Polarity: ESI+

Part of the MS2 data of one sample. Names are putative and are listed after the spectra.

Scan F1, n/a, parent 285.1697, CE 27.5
53.039 → 220, 55.019 → 1290 "C3H3O+", 55.055 → 1770 "C4H7+", 57.034 → 2140 "C3H5O+", 57.071 → 350,
67.055 → 3220 "C5H7+", 69.071 → 1930 "C5H9+", 71.050 → 490 "C4H7O+", 79.055 → 1940 "C6H7+", 81.071 → 9999 "C6H9+",
83.050 → 730 "C5H7O+", 83.086 → 840 "C6H11+", 85.065 → 630 "C5H9O+", 91.055 → 2949 "C7H7+", 93.071 → 1250 "C7H9+",
95.086 → 2719 "C7H11+", 97.065 → 820 "C6H9O+", 99.081 → 340, 100.113 → 230, 105.070 → 3630 "C8H9+",
107.086 → 1620 "C8H11+", 109.065 → 540 "C7H9O+", 111.081 → 260, 119.086 → 2759 "C9H11+", 121.101 → 2040 "C9H13+",
123.081 → 300, 123.117 → 3220 "C9H15+", 127.076 → 550 "C7H11O2+", 137.132 → 400 "C10H17+", 147.117 → 9369 "C11H15+",
148.121 → 290, 165.128 → 4780 "C11H17O+", 183.138 → 660 "C11H19O2+", 229.144 → 890 "C12H21O4+", 267.158 → 930,
285.169 → 3689 "C15H25O5+ (precursor)"
Scan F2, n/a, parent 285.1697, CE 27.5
55.019 → 270, 55.055 → 1579 "C4H7+", 57.034 → 1930 "C3H5O+", 67.055 → 3579 "C5H7+", 69.071 → 1889 "C5H9+",
71.050 → 640 "C4H7O+", 79.055 → 2090 "C6H7+", 81.071 → 9999 "C6H9+", 83.050 → 720 "C5H7O+", 83.086 → 1080 "C6H11+",
85.065 → 700 "C5H9O+", 91.055 → 2539 "C7H7+", 93.070 → 1479 "C7H9+", 95.050 → 300, 95.086 → 2170 "C7H11+",
97.065 → 790 "C6H9O+", 99.081 → 520 "C6H11O+", 105.070 → 3930 "C8H9+", 107.086 → 1400 "C8H11+", 109.065 → 570 "C7H9O+",
119.086 → 2780 "C9H11+", 121.101 → 2140 "C9H13+", 123.081 → 510 "C8H11O+", 123.117 → 3210 "C9H15+", 127.075 → 360,
129.070 → 340, 133.101 → 360, 147.117 → 7480 "C11H15+", 157.101 → 450 "C12H13+", 165.128 → 3820 "C11H17O+",
175.112 → 400 "C12H15O+", 183.138 → 440 "C11H19O2+", 193.123 → 290, 229.144 → 610 "C12H21O4+", 267.159 → 370,
285.169 → 4050 "C15H25O5+ (precursor)"
Scan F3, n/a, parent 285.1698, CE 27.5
55.055 → 1610 "C4H7+", 57.034 → 1930 "C3H5O+", 67.055 → 3320 "C5H7+", 69.071 → 1980 "C5H9+", 70.031 → 390,
70.034 → 380, 70.066 → 320, 71.050 → 640 "C4H7O+", 79.055 → 1930 "C6H7+", 81.071 → 9999 "C6H9+",
83.050 → 780 "C5H7O+", 83.086 → 880 "C6H11+", 85.066 → 900 "C5H9O+", 91.055 → 2749 "C7H7+", 93.070 → 1230 "C7H9+",
95.050 → 390, 95.086 → 1940 "C7H11+", 97.065 → 1170 "C6H9O+", 99.081 → 410 "C6H11O+", 105.070 → 3811 "C8H9+",
107.086 → 1340 "C8H11+", 109.065 → 610 "C7H9O+", 113.060 → 340, 119.086 → 2800 "C9H11+", 121.101 → 2330 "C9H13+",
123.081 → 340, 123.117 → 2510 "C9H15+", 127.076 → 390, 131.086 → 320, 133.101 → 360,
147.117 → 7631 "C11H15+", 157.101 → 620 "C12H13+", 165.128 → 4099 "C11H17O+", 175.112 → 860 "C12H15O+", 229.143 → 1420 "C12H21O4+",
285.170 → 3640 "C15H25O5+ (precursor)"
Scan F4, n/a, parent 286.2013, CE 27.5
58.066 → 2099 "C3H8N+", 79.055 → 350, 94.066 → 200, 96.081 → 3491 "C6H10N+", 114.092 → 9999 "C6H12NO+",
115.095 → 210, 286.201 → 5219 "C15H28NO4+ (precursor)"
Scan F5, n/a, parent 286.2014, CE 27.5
70.066 → 200, 72.082 → 9999 "C4H10N+", 114.092 → 230, 124.112 → 230, 268.191 → 270,
286.201 → 5927 "C15H28NO4+ (precursor)"
Scan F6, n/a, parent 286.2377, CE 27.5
55.055 → 300 "C4H7+", 56.050 → 190 "C3H6N+", 57.034 → 150 "C3H5O+", 58.066 → 450 "C3H8N+", 67.055 → 340 "C5H7+",
69.071 → 300 "C5H9+", 70.066 → 430 "C4H8N+", 71.074 → 60, 72.082 → 340 "C4H10N+", 79.055 → 110,
81.071 → 590 "C6H9+", 83.086 → 140 "C6H11+", 84.081 → 760 "C5H10N+", 88.076 → 80, 91.055 → 80,
93.070 → 120 "C7H9+", 95.086 → 560 "C7H11+", 98.097 → 170 "C6H12N+", 105.070 → 60, 107.086 → 100,
109.101 → 180 "C8H13+", 112.112 → 120 "C7H14N+", 128.107 → 60, 147.117 → 70, 196.170 → 70,
250.217 → 470 "C16H28NO+", 268.227 → 2820 "C16H30NO2+", 269.231 → 100, 286.238 → 9999 "C16H32NO3+ (precursor)"
Scan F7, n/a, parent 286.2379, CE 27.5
55.055 → 160 "C4H7+", 57.034 → 330 "C3H5O+", 58.066 → 150, 67.055 → 240 "C5H7+", 69.071 → 170 "C5H9+",
70.066 → 240 "C4H8N+", 72.082 → 3789 "C4H10N+", 79.055 → 150, 81.071 → 460 "C6H9+", 83.086 → 100,
84.081 → 250 "C5H10N+", 85.065 → 80, 85.089 → 170, 86.097 → 100, 91.055 → 140,
93.070 → 160 "C7H9+", 95.086 → 250 "C7H11+", 96.081 → 90, 98.097 → 170 "C6H12N+", 102.092 → 160 "C5H12NO+",
105.070 → 100, 107.086 → 80, 109.102 → 130, 119.086 → 100, 121.101 → 110,
128.107 → 90, 133.101 → 200 "C10H13+", 163.075 → 100, 197.064 → 180, 214.180 → 100,
268.227 → 500, 286.237 → 9999 "C16H32NO3+ (precursor)"
Scan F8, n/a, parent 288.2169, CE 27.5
56.050 → 130 "C3H6N+", 57.034 → 100 "C3H5O+", 58.066 → 2180 "C3H8N+", 67.055 → 180 "C5H7+", 69.071 → 80,
70.066 → 180 "C4H8N+", 72.082 → 420 "C4H10N+", 79.055 → 110 "C6H7+", 81.071 → 200 "C6H9+", 84.081 → 80,
88.076 → 70, 91.055 → 60, 93.070 → 160 "C7H9+", 95.086 → 130 "C7H11+", 96.081 → 60,
100.076 → 50, 107.086 → 90 "C8H11+", 108.081 → 50, 109.102 → 60, 110.097 → 60,
119.086 → 70, 121.101 → 60, 135.117 → 70, 168.139 → 70, 186.149 → 110 "C10H20NO2+",
226.180 → 210 "C13H24NO2+", 252.196 → 740 "C15H26NO2+", 270.206 → 680 "C15H28NO3+", 288.217 → 9999 "C15H30NO4+ (precursor)"
Scan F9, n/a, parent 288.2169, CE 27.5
55.055 → 410 "C4H7+", 57.034 → 320 "C3H5O+", 58.066 → 720 "C3H8N+", 67.055 → 450 "C5H7+", 69.070 → 140,
69.888 → 170, 70.066 → 270 "C4H8N+", 72.082 → 2090 "C4H10N+", 79.055 → 840 "C6H7+", 81.071 → 1880 "C6H9+",
83.050 → 510 "C5H7O+", 84.081 → 540 "C5H10N+", 85.089 → 350, 86.097 → 180, 91.055 → 290 "C7H7+",
93.070 → 500 "C7H9+", 95.086 → 760 "C7H11+", 96.081 → 200, 101.060 → 400 "C5H9O2+", 105.070 → 370 "C8H9+",
107.086 → 420 "C8H11+", 111.044 → 480 "C6H7O2+", 119.086 → 450 "C9H11+", 121.101 → 210, 123.080 → 130,
127.075 → 140, 129.055 → 180, 133.101 → 240 "C10H13+", 161.133 → 880 "C12H17+", 189.127 → 270 "C13H17O+",
207.138 → 200, 225.149 → 140, 252.196 → 420 "C15H26NO2+", 270.206 → 5668 "C15H28NO3+", 271.210 → 240,
288.217 → 9999 "C15H30NO4+ (precursor)"
Scan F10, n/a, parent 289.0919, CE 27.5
53.039 → 910 "C4H5+", 55.019 → 260, 57.034 → 230, 60.056 → 220, 61.029 → 300,
67.055 → 310, 69.034 → 3249 "C4H5O+", 69.071 → 390, 70.066 → 1040, 71.050 → 950 "C4H7O+",
71.069 → 360, 72.081 → 480, 73.029 → 340, 79.055 → 360, 81.034 → 3830 "C5H5O+",
81.070 → 520 "C6H9+", 84.081 → 430, 85.029 → 6049 "C4H5O2+", 86.097 → 750, 91.055 → 330,
97.029 → 3559 "C5H5O2+", 99.045 → 6699 "C5H7O2+", 103.039 → 3120 "C4H7O3+", 109.029 → 3320 "C6H5O2+", 109.065 → 230,
109.101 → 220, 120.081 → 280, 127.039 → 9999 "C6H7O3+", 145.049 → 1230 "C6H9O4+", 163.039 → 250,
175.119 → 280, 176.122 → 250, 187.060 → 1450 "C8H11O5+", 229.134 → 450, 271.081 → 230,
271.210 → 600
Scan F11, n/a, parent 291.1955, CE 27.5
55.055 → 1670 "C4H7+", 67.055 → 1390 "C5H7+", 69.034 → 1100 "C4H5O+", 69.071 → 1970 "C5H9+", 79.055 → 2749 "C6H7+",
81.071 → 3091 "C6H9+", 83.050 → 940 "C5H7O+", 83.086 → 1230 "C6H11+", 91.055 → 2910 "C7H7+", 93.070 → 4460 "C7H9+",
95.050 → 970 "C6H7O+", 95.086 → 2419 "C7H11+", 105.070 → 3589 "C8H9+", 107.086 → 3391 "C8H11+", 109.065 → 4179 "C7H9O+",
109.101 → 1460 "C8H13+", 111.081 → 890 "C7H11O+", 119.086 → 2110 "C9H11+", 121.101 → 5112 "C9H13+", 123.081 → 1689 "C8H11O+",
125.096 → 1560 "C8H13O+", 131.086 → 1529 "C10H11+", 133.101 → 1220 "C10H13+", 135.081 → 2010 "C9H11O+", 145.102 → 1230 "C11H13+",
147.117 → 1090 "C11H15+", 149.096 → 2180 "C10H13O+", 151.076 → 1770 "C9H11O2+", 167.107 → 9999 "C10H15O2+", 173.132 → 1250 "C13H17+",
175.112 → 1230 "C12H15O+", 191.107 → 1420 "C12H15O2+", 191.143 → 920 "C13H19O+", 233.154 → 2180 "C15H21O2+", 273.185 → 2529,
291.195 → 6318 "C18H27O3+ (precursor)"
Scan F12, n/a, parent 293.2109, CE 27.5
55.019 → 1290 "C3H3O+", 55.055 → 2710 "C4H7+", 67.055 → 4570 "C5H7+", 69.071 → 2280 "C5H9+", 79.055 → 4970 "C6H7+",
81.034 → 930 "C5H5O+", 81.071 → 6982 "C6H9+", 83.050 → 890 "C5H7O+", 83.086 → 1390 "C6H11+", 91.055 → 3779 "C7H7+",
93.070 → 3650 "C7H9+", 95.050 → 1780 "C6H7O+", 95.086 → 2929 "C7H11+", 97.065 → 1810 "C6H9O+", 105.070 → 3369 "C8H9+",
107.050 → 1100 "C7H7O+", 107.086 → 4619 "C8H11+", 109.065 → 1960 "C7H9O+", 109.101 → 1429 "C8H13+", 117.070 → 1040 "C9H9+",
119.086 → 2700 "C9H11+", 121.101 → 1700 "C9H13+", 125.096 → 1230 "C8H13O+", 131.086 → 1560 "C10H11+", 133.101 → 2629 "C10H13+",
135.117 → 970 "C10H15+", 145.101 → 1800 "C11H13+", 147.117 → 1780 "C11H15+", 149.096 → 1970 "C10H13O+", 151.112 → 1319 "C10H15O+",
159.117 → 990 "C12H15+", 163.111 → 1060 "C11H15O+", 247.205 → 1160 "C17H27O+", 257.189 → 1080, 275.201 → 9999 "C18H27O2+",
293.210 → 3049 "C18H29O3+ (precursor)"
Scan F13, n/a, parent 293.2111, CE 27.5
53.039 → 790 "C4H5+", 55.019 → 1030 "C3H3O+", 55.055 → 5761 "C4H7+", 67.055 → 4619 "C5H7+", 69.071 → 1240 "C5H9+",
79.055 → 7919 "C6H7+", 81.071 → 4231 "C6H9+", 83.050 → 950 "C5H7O+", 83.086 → 1800 "C6H11+", 91.055 → 2881 "C7H7+",
93.070 → 3840 "C7H9+", 95.086 → 1400 "C7H11+", 97.065 → 1770 "C6H9O+", 97.102 → 2350 "C7H13+", 105.070 → 2939 "C8H9+",
107.050 → 3779 "C7H7O+", 107.086 → 5888 "C8H11+", 109.102 → 1810 "C8H13+", 117.070 → 1100 "C9H9+", 119.086 → 1990 "C9H11+",
121.102 → 1970 "C9H13+", 123.117 → 1060 "C9H15+", 125.096 → 3210 "C8H13O+", 131.086 → 1190 "C10H11+", 133.101 → 1930 "C10H13+",
135.081 → 1200 "C9H11O+", 145.101 → 840 "C11H13+", 147.117 → 1470 "C11H15+", 149.096 → 8861 "C10H13O+", 161.132 → 760 "C12H17+",
189.112 → 2480, 229.195 → 770 "C17H25+", 237.112 → 960, 257.190 → 1970 "C18H25O+", 275.201 → 9999 "C18H27O2+",
293.212 → 870 "C18H29O3+ (precursor)"
Scan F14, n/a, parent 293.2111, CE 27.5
53.040 → 440 "C4H5+", 55.055 → 500 "C4H7+", 58.066 → 250, 67.055 → 1680 "C5H7+", 69.071 → 440 "C5H9+",
79.055 → 3239 "C6H7+", 81.034 → 240, 81.071 → 9999 "C6H9+", 83.086 → 340, 91.055 → 1390 "C7H7+",
93.070 → 880 "C7H9+", 95.050 → 340, 95.086 → 730 "C7H11+", 97.066 → 330, 105.070 → 1220 "C8H9+",
107.086 → 860 "C8H11+", 109.065 → 5751 "C7H9O+", 109.102 → 320, 117.070 → 280, 119.086 → 810 "C9H11+",
121.101 → 540 "C9H13+", 123.081 → 370, 131.086 → 340, 133.101 → 1040 "C10H13+", 135.080 → 280,
145.102 → 370, 147.117 → 1080 "C11H15+", 149.096 → 610 "C10H13O+", 149.133 → 250, 151.112 → 350,
159.117 → 430 "C12H15+", 165.128 → 380, 175.112 → 440 "C12H15O+", 193.123 → 400 "C12H17O2+", 275.201 → 2519 "C18H27O2+",
293.211 → 1770 "C18H29O3+ (precursor)"
Scan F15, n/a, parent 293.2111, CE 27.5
55.019 → 950 "C3H3O+", 55.055 → 1960 "C4H7+", 67.055 → 3549 "C5H7+", 69.071 → 1860 "C5H9+", 79.055 → 4079 "C6H7+",
81.034 → 870 "C5H5O+", 81.071 → 9999 "C6H9+", 83.050 → 640 "C5H7O+", 83.086 → 1880 "C6H11+", 91.055 → 2790 "C7H7+",
93.070 → 1999 "C7H9+", 95.050 → 1770 "C6H7O+", 95.086 → 2030 "C7H11+", 97.065 → 1030 "C6H9O+", 105.070 → 2340 "C8H9+",
107.050 → 960 "C7H7O+", 107.086 → 1579 "C8H11+", 109.065 → 3769 "C7H9O+", 109.101 → 980 "C8H13+", 117.070 → 840 "C9H9+",
119.086 → 2049 "C9H11+", 121.102 → 1310 "C9H13+", 123.081 → 1300 "C8H11O+", 131.086 → 1020 "C10H11+", 133.101 → 1789 "C10H13+",
135.117 → 620 "C10H15+", 145.101 → 1160 "C11H13+", 147.117 → 1720 "C11H15+", 149.096 → 960 "C10H13O+", 149.133 → 660 "C11H17+",
159.117 → 790 "C12H15+", 163.112 → 950 "C11H15O+", 165.127 → 560 "C11H17O+", 257.190 → 630 "C18H25O+", 275.200 → 4929 "C18H27O2+",
293.211 → 3679 "C18H29O3+ (precursor)"
Scan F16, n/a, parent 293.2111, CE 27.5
55.055 → 1590 "C4H7+", 57.071 → 820 "C4H9+", 67.055 → 3850 "C5H7+", 69.071 → 2971 "C5H9+", 79.055 → 2199 "C6H7+",
81.071 → 3950 "C6H9+", 83.050 → 1090 "C5H7O+", 83.086 → 580 "C6H11+", 91.055 → 2110 "C7H7+", 93.070 → 3269 "C7H9+",
95.049 → 1220 "C6H7O+", 95.086 → 2580 "C7H11+", 97.065 → 590 "C6H9O+", 105.070 → 2480 "C8H9+", 107.050 → 690 "C7H7O+",
107.086 → 2270 "C8H11+", 109.065 → 1180 "C7H9O+", 109.102 → 1620 "C8H13+", 117.070 → 680 "C9H9+", 119.086 → 1510 "C9H11+",
121.065 → 940 "C8H9O+", 121.101 → 1400 "C9H13+", 123.081 → 870 "C8H11O+", 131.086 → 1280 "C10H11+", 133.101 → 2190 "C10H13+",
135.081 → 1110 "C9H11O+", 145.101 → 960 "C11H13+", 147.117 → 1210 "C11H15+", 149.095 → 620 "C10H13O+", 151.112 → 1310 "C10H15O+",
159.117 → 740 "C12H15+", 219.138 → 580 "C14H19O2+", 247.205 → 660, 257.190 → 1390 "C18H25O+", 275.200 → 9999 "C18H27O2+",
293.211 → 5532 "C18H29O3+ (precursor)"
Scan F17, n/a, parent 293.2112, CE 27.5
55.020 → 1080, 55.056 → 2199, 67.056 → 4641, 69.072 → 2370, 79.056 → 4179,
81.035 → 960, 81.072 → 8271, 83.087 → 1620, 91.056 → 3049, 93.072 → 3689,
95.050 → 1670 "C6H7O+", 95.087 → 3740, 97.065 → 1400 "C6H9O+", 105.070 → 3950 "C8H9+", 107.049 → 1150 "C7H7O+",
107.086 → 3239 "C8H11+", 109.065 → 2450 "C7H9O+", 109.102 → 1789 "C8H13+", 117.070 → 1290 "C9H9+", 119.086 → 3010 "C9H11+",
121.101 → 2049 "C9H13+", 123.081 → 1030 "C8H11O+", 123.117 → 980 "C9H15+", 131.086 → 1440 "C10H11+", 133.101 → 2719 "C10H13+",
135.117 → 1060 "C10H15+", 137.096 → 900 "C9H13O+", 145.101 → 1739 "C11H13+", 147.117 → 2090 "C11H15+", 149.096 → 2049 "C10H13O+",
151.112 → 970 "C10H15O+", 159.117 → 1220 "C12H15+", 163.112 → 1360 "C11H15O+", 257.190 → 1180 "C18H25O+", 275.200 → 9999 "C18H27O2+",
293.211 → 4170 "C18H29O3+ (precursor)"
Scan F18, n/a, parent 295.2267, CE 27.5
53.039 → 2080 "C4H5+", 55.019 → 1810 "C3H3O+", 55.055 → 4480 "C4H7+", 57.071 → 3020 "C4H9+", 67.055 → 7011 "C5H7+",
69.071 → 6791 "C5H9+", 79.055 → 6699 "C6H7+", 81.034 → 7177 "C5H5O+", 81.071 → 8417 "C6H9+", 83.050 → 3269 "C5H7O+",
83.086 → 2710 "C6H11+", 91.055 → 3759 "C7H7+", 93.070 → 6459 "C7H9+", 95.050 → 4909 "C6H7O+", 95.086 → 5029 "C7H11+",
97.102 → 1960 "C7H13+", 105.070 → 6601 "C8H9+", 107.086 → 4209 "C8H11+", 109.065 → 1579 "C7H9O+", 109.102 → 1860 "C8H13+",
119.086 → 1910 "C9H11+", 121.102 → 2771 "C9H13+", 123.117 → 1479 "C9H15+", 125.096 → 1420 "C8H13O+", 133.065 → 2719 "C9H9O+",
133.101 → 2629 "C10H13+", 135.080 → 6371 "C9H11O+", 135.117 → 2190 "C10H15+", 147.117 → 1710 "C11H15+", 149.132 → 1739 "C11H17+",
151.112 → 4499 "C10H15O+", 161.133 → 2549 "C12H17+", 165.037 → 1510, 189.091 → 1410, 277.216 → 9999 "C18H29O2+",
295.229 → 2020 "C18H31O3+ (precursor)"

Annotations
F1 (285.1697): Ion formula C15H25O5+; adduct and structure open.
F2 (285.1697): Ion formula C15H25O5+; adduct and structure open.
F3 (285.1698): Ion formula C15H25O5+; adduct and structure open. (p = 0.99)
F4 (286.2013): Ion formula C15H28NO4+; adduct and structure open. (p = 0.97)
F5 (286.2014): Ion formula C15H28NO4+; adduct and structure open.
F6 (286.2377): Likely formula C16H31NO3 ([M+H]+, ion C16H32NO3+).
Structure candidates for C16H31NO3 [M+H]+, most likely first: CC1NC(CCCCCCCCCC(=O)O)CCC1O (in silico) 0.19; other 0.81
F7 (286.2379): Ion formula C16H32NO3+; adduct and structure open. (p = 0.99)
F8 (288.2169): Ion formula C15H30NO4+; adduct and structure open.
F9 (288.2169): Ion formula C15H30NO4+; adduct and structure open. (p = 1.00)
F10 (289.0919): C12H17O8+ fits the precursor and fragments; [M+H]+ of C12H16O8. Structure not assigned.
F11 (291.1955): Ion formula C18H27O3+; adduct and structure open. (p = 1.00)
F12 (293.2109): Ion formula C18H29O3+; adduct and structure open. (p = 1.00)
F13 (293.2111): Ion formula C18H29O3+; adduct and structure open.
F14 (293.2111): Ion formula C18H29O3+; adduct and structure open. (p = 1.00)
F15 (293.2111): Ion formula C18H29O3+; adduct and structure open.
F16 (293.2111): Likely formula C18H28O3 ([M+H]+, ion C18H29O3+). (p = 0.82)
F17 (293.2112): Ion formula C18H29O3+; adduct and structure open.
F18 (295.2267): Ion formula C18H31O3+; adduct and structure open.
